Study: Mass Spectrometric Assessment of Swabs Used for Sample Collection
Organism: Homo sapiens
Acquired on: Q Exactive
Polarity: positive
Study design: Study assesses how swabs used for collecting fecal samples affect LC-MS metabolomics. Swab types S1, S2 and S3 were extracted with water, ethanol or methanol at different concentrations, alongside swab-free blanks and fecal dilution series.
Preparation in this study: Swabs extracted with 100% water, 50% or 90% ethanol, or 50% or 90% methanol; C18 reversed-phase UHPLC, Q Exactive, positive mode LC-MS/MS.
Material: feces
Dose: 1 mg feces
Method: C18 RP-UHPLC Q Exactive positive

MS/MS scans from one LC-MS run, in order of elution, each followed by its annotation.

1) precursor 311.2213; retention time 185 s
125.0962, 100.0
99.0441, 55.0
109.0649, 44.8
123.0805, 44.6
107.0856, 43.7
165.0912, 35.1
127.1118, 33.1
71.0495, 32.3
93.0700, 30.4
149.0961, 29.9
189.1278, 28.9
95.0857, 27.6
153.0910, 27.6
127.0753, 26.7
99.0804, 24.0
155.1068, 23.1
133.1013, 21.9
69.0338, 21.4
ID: Precursor ion composition C18H31O4+; no structure assigned.

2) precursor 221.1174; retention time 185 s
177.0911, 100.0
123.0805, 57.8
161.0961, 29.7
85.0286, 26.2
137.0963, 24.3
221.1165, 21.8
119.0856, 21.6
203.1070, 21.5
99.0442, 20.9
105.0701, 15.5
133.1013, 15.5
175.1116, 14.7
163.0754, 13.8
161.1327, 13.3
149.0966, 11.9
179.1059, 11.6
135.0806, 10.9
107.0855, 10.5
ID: Ion formula C13H17O3+; adduct and structure open.

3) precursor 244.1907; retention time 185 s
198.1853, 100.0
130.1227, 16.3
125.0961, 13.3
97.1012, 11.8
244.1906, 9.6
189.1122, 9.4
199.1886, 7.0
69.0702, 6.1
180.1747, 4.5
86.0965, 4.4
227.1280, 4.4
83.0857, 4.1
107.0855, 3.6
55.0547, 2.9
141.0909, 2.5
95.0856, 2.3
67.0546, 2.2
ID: Ion C13H26NO3+, likely [M+H]+ of C13H25NO3; structure open.

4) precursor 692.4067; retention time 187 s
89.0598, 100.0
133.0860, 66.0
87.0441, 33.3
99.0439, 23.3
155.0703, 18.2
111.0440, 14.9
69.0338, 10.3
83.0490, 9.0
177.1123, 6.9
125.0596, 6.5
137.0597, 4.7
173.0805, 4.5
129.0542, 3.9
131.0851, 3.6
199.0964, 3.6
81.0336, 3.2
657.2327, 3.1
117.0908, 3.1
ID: Ion C30H62NO16+, likely [M+NH4]+ of C30H58O16; structure open.

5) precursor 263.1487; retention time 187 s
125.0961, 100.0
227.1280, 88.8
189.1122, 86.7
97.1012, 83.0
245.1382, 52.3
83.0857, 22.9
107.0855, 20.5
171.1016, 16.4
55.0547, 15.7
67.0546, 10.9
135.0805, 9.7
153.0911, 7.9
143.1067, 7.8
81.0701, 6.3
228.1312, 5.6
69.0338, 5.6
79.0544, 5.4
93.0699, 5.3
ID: C12H22O6, [M+H]+: MG 9:1;O2 or an isomer (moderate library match). The places of the oxygens and of any double bond are not determined.

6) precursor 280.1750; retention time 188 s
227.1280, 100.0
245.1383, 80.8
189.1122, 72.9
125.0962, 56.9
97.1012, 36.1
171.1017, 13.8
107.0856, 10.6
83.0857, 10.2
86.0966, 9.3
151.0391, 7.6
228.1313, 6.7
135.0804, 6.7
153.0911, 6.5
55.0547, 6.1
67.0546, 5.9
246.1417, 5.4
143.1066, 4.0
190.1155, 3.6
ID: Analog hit: MG 9:1;O2 | [M+H]+ | delta +17.0265 | +H3N. That gives C12H26NO6+. The formula is firmer than the structure.

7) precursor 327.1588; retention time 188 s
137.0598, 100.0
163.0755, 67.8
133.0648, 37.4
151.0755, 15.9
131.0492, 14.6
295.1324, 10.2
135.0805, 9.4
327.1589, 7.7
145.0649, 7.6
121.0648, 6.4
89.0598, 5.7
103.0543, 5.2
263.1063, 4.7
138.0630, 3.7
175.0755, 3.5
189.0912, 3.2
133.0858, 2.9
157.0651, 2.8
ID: Ion formula C20H23O4+; adduct and structure open.

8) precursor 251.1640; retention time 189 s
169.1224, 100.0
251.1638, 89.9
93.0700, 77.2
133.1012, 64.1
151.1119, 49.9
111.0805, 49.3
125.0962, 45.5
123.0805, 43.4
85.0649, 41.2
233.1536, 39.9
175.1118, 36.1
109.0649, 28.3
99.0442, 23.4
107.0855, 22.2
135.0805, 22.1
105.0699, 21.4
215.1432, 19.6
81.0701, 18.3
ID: Ion formula C15H23O3+; adduct and structure open.

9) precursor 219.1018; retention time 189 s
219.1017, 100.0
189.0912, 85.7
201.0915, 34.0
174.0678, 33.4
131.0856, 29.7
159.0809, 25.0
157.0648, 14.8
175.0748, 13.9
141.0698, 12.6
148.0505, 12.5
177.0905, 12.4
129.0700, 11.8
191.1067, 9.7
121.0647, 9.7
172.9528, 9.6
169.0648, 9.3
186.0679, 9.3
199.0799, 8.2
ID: Ion formula C13H15O3+; adduct and structure open.

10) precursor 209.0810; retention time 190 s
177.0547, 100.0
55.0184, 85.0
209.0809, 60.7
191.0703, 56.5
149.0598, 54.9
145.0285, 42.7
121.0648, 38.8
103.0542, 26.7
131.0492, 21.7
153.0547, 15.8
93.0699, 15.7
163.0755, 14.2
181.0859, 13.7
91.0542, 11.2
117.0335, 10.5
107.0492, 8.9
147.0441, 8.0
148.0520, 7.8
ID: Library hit: Sinapaldehyde; C11H12O4; [M+H]+; COc1cc(C=CC=O)cc(OC)c1O.

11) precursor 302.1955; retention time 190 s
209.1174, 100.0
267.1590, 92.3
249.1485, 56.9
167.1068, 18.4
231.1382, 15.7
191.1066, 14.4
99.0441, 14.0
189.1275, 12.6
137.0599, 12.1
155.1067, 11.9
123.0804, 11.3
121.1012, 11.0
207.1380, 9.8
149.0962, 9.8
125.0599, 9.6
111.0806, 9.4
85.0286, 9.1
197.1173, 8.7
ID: Ion formula C15H28NO5+; adduct and structure open.

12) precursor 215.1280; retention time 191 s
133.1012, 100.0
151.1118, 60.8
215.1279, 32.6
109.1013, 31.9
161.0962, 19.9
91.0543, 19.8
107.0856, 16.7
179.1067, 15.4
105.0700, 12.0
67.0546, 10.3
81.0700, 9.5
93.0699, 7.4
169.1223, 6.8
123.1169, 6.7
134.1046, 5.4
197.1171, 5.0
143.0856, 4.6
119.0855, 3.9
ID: Tentative: 2-Undecenedioic acid (C11H18O4, [M+H]+), O=C(O)C=CCCCCCCCC(=O)O, or a close isomer.

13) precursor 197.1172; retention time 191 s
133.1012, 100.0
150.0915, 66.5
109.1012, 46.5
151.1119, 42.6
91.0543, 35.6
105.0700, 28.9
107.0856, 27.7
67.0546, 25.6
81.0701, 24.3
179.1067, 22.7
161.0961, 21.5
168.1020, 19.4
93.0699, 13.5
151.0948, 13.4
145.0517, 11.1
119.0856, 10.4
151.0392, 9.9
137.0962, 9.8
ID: Ion formula C11H17O3+; adduct and structure open.
Candidates for C11H16O3 [M+H]+, with the chance of each: Loliolide, CC1(C)CC(O)CC2(C)OC(=O)C=C12, p=0.26; 1-oxacyclododec-9-ene-2,12-dione, O=C1CC=CCCCCCCC(=O)O1, p=0.04; something else, p=0.70

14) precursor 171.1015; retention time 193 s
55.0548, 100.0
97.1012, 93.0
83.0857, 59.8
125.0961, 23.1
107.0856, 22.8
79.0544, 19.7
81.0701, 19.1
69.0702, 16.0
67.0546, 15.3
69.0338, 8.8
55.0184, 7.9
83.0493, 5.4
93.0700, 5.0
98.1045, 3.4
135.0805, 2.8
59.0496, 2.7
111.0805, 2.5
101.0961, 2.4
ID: Ion formula C9H15O3+; adduct and structure open.

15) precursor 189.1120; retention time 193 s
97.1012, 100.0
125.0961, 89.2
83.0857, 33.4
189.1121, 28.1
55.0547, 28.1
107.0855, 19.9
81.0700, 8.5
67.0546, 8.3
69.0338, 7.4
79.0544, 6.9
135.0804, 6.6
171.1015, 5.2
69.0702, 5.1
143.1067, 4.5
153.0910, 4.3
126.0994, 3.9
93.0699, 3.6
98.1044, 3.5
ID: Putatively Azelaic acid (C9H16O4, [M+H]+): O=C(O)CCCCCCCC(=O)O Regioisomers cannot be ruled out by MS2.

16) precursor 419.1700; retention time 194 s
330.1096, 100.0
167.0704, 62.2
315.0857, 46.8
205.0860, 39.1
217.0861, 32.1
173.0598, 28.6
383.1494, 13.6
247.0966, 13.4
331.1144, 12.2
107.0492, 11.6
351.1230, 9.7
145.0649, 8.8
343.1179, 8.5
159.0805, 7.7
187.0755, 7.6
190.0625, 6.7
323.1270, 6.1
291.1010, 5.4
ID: C22H26O8, [M+H]+: syringaresinol or an isomer (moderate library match). COc1cc(C2OCC3C(c4cc(OC)c(O)c(OC)c4)OCC23)cc(OC)c1O

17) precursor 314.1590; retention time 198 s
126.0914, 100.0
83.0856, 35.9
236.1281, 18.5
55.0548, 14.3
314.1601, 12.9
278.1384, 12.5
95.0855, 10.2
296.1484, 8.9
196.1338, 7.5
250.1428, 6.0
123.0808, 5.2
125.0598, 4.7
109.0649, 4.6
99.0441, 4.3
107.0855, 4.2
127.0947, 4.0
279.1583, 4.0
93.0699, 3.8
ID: Ion formula C15H24NO6+; adduct and structure open.

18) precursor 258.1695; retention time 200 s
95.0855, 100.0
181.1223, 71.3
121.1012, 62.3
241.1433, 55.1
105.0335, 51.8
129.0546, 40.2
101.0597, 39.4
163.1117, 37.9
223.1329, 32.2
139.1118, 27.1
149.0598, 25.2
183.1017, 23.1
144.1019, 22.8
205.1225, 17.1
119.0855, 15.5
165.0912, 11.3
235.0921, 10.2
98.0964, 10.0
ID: Ion formula C13H24NO4+; adduct and structure open.

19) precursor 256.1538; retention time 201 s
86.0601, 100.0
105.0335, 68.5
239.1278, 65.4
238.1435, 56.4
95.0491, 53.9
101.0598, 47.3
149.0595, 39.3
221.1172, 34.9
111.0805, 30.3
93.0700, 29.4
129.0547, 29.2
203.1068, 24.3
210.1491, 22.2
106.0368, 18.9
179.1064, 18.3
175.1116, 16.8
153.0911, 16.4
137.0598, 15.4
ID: Best ion formula, uncertain: C13H22NO4+.

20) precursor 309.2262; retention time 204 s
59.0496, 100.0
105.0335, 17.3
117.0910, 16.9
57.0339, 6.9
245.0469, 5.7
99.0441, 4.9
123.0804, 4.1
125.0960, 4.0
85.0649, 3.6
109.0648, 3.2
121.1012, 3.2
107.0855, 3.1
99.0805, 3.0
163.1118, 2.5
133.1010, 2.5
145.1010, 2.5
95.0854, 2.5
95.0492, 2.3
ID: Ion C15H33O6+, likely [M+H]+ of C15H32O6; structure open.
Candidates for C15H32O6 [M+H]+, with the chance of each: PPG (5), CC(O)COC(C)COC(C)COC(C)COC(C)CO, p=0.19; OCCCOCCCOCCCOCCCOCCCO, p=0.04; CC(O)COCC(C)OC(C)COCC(C)OC(C)CO, p=0.03; 2-[2,3-bis(1-hydroxypropan-2-yloxy)hexoxy]propan-1-ol, CCCC(OC(C)CO)C(COC(C)CO)OC(C)CO, p=0.03; something else, p=0.71

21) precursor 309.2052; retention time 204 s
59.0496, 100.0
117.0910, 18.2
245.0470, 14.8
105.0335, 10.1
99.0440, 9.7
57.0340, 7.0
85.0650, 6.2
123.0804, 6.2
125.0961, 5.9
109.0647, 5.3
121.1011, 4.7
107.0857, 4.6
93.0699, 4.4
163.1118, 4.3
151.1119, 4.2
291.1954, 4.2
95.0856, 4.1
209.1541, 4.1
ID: Ion formula C18H29O4+; adduct and structure open.

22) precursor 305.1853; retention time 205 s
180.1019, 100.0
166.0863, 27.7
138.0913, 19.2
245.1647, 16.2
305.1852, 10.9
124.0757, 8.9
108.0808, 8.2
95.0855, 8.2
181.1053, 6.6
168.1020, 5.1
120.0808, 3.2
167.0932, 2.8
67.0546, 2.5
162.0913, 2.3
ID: Ion formula C17H25N2O3+; adduct and structure open.

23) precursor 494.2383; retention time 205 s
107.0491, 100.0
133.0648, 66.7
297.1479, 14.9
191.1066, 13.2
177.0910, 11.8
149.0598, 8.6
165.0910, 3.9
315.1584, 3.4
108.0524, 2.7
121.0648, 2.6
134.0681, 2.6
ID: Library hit: 1,7-bis(4-hydroxyphenyl)-5-[(2R,3R,4S,5S,6R)-3,4,5-trihydroxy-6-(hydroxymethyl)oxan-2-yl]oxyheptan-3-one; C25H32O9; [M+NH4]+; O=C(CCc1ccc(O)cc1)CC(CCc1ccc(O)cc1)OC1OC(CO)C(O)C(O)C1O. Stereochemistry is not determined.

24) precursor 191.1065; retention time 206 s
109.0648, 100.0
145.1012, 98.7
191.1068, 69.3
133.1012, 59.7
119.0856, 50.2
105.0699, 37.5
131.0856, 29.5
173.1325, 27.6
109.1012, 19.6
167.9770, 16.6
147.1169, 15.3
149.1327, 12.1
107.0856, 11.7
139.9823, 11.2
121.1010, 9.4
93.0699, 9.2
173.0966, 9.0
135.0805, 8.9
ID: Ion formula C12H15O2+; adduct and structure open.

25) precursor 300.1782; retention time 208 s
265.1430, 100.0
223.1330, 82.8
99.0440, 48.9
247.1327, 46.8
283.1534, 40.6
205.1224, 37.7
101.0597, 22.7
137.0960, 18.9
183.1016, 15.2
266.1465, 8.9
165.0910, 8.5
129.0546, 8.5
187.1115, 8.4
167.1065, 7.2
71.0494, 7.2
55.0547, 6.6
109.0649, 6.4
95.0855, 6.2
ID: Ion C15H26NO5+, likely [M+NH4]+ of C15H22O5; structure open.
Candidates for C15H22O5 [M+NH4]+, with the chance of each: 2,5,8,11,14-Pentadecanepentone, CC(=O)CCC(=O)CCC(=O)CCC(=O)CCC(C)=O, p=0.13; something else, p=0.87

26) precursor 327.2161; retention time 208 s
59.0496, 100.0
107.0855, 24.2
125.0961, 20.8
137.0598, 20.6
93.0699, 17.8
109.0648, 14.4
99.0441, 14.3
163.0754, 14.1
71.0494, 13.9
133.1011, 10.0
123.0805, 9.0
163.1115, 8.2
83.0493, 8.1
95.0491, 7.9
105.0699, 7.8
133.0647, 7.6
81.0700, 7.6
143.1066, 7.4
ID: Ion formula C18H31O5+; adduct and structure open.

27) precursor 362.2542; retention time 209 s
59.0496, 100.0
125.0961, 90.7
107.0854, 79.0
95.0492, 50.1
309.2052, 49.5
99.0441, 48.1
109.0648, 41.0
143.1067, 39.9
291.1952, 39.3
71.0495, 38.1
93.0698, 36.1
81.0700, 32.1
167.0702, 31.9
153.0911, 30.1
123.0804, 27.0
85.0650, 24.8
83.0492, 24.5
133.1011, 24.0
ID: Ion C18H36NO6+, likely [M+NH4]+ of C18H32O6; structure open.
Candidates for C18H32O6 [M+NH4]+, with the chance of each: delta14-10-PhytoF, CCC(O)C=CC1OC(C(O)CCCCCCCC(=O)O)CC1O, p=0.06; delta14-9-PhytoF, CCC(O)C=CC(O)C1CC(O)C(CCCCCCCC(=O)O)O1, p=0.05; FA 18:2+4O, CCC(O)C1CC(O)C(C=CC(O)CCCCCCCC(=O)O)O1, p=0.04; something else, p=0.85

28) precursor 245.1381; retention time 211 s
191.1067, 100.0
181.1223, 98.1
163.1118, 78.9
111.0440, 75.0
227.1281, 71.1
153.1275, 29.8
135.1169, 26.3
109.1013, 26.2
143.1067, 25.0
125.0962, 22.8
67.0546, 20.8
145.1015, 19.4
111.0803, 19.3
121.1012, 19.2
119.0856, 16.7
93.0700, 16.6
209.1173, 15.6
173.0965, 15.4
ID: Ion C12H21O5+, likely [M+H]+ of C12H20O5; structure open.

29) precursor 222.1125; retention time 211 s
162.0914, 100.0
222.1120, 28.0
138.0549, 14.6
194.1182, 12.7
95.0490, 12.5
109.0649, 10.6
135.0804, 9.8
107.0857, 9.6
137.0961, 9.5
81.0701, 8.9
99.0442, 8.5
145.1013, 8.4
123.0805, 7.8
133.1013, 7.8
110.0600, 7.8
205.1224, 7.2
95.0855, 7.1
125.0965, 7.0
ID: Ion C12H16NO3+, likely [M+H]+ of C12H15NO3; structure open.
